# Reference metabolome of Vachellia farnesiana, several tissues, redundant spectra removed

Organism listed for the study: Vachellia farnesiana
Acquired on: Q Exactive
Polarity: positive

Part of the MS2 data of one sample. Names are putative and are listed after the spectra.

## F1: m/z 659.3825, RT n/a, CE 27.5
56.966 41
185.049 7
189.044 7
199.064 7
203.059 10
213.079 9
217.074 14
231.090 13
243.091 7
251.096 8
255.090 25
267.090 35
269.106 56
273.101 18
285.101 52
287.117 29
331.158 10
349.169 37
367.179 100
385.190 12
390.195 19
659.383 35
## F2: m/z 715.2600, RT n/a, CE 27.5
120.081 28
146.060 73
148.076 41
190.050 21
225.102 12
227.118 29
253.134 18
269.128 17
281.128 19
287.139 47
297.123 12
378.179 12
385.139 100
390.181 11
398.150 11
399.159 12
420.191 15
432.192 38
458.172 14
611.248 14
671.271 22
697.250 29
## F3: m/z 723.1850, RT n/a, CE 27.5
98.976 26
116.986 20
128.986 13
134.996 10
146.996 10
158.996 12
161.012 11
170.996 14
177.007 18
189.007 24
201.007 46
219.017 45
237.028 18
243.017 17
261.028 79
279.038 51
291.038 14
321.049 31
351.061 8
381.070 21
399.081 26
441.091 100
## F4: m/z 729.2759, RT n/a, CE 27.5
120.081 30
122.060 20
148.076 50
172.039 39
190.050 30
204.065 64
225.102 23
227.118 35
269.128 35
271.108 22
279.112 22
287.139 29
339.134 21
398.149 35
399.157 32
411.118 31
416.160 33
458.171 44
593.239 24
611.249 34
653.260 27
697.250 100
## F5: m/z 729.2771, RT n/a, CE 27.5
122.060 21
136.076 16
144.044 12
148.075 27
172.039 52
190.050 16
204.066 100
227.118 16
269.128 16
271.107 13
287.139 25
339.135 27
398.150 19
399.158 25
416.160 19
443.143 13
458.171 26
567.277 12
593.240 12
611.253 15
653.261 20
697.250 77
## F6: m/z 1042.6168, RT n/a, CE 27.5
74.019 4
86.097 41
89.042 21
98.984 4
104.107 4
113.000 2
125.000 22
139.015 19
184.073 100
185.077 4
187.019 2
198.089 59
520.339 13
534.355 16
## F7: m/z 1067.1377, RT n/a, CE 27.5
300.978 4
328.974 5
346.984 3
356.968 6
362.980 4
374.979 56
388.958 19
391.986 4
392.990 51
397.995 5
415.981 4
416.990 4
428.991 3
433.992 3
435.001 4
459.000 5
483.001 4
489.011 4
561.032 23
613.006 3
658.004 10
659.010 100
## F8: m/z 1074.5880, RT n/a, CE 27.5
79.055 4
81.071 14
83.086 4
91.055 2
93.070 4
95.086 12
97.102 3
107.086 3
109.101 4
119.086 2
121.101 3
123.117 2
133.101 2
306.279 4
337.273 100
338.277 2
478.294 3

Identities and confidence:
F1 (659.3825): Unassigned.
F2 (715.2600): Assigned ions: 385.139 C20H21N2O6+, 287.139 C16H19N2O3+, 148.076 C9H10NO+, 146.060 C9H8NO+. C37H39N4O11+; most likely C37H38N4O11 as [M+H]+. No structure assigned. Class: Tetrapyrroles and derivatives.
Chance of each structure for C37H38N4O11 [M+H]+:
  C=CC1=C(C)C(=Cc2[nH]c(C3c4[nH]c(Cc5[nH]c(C=O)c(C)c5CCOC(=O)CC(=O)O)c(C)c4C(=O)C3C(=O)O)c(CCC(=O)O)c2C)NC1=O (in silico), p=0.18
  none of these, p=0.82
F3 (723.1850): Not annotated.
F4 (729.2759): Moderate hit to Sao-PxB, C=CC1=C(C)C(=Cc2[nH]c(C3c4[nH]c(Cc5[nH]c(C=O)c(C)c5CCOC(=O)CC(=O)O)c(C)c4C(=O)C3C(=O)OC)c(CCC(=O)O)c2C)NC1=O; C38H40N4O11 as [M+H]+. The formula is firmer than the structure.
F5 (729.2771): Neutral losses: CH4O (methanol) to 697.250. [M+H]+ of C38H40N4O11. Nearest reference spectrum Sao-PxB, C=CC1=C(C)C(=Cc2[nH]c(C3c4[nH]c(Cc5[nH]c(C=O)c(C)c5CCOC(=O)CC(=O)O)c(C)c4C(=O)C3C(=O)OC)c(CCC(=O)O)c2C)NC1=O; the fit is partial, so an isomer is as likely.
F6 (1042.6168): No confident match or formula.
F7 (1067.1377): Unassigned.
F8 (1074.5880): No confident match or formula.
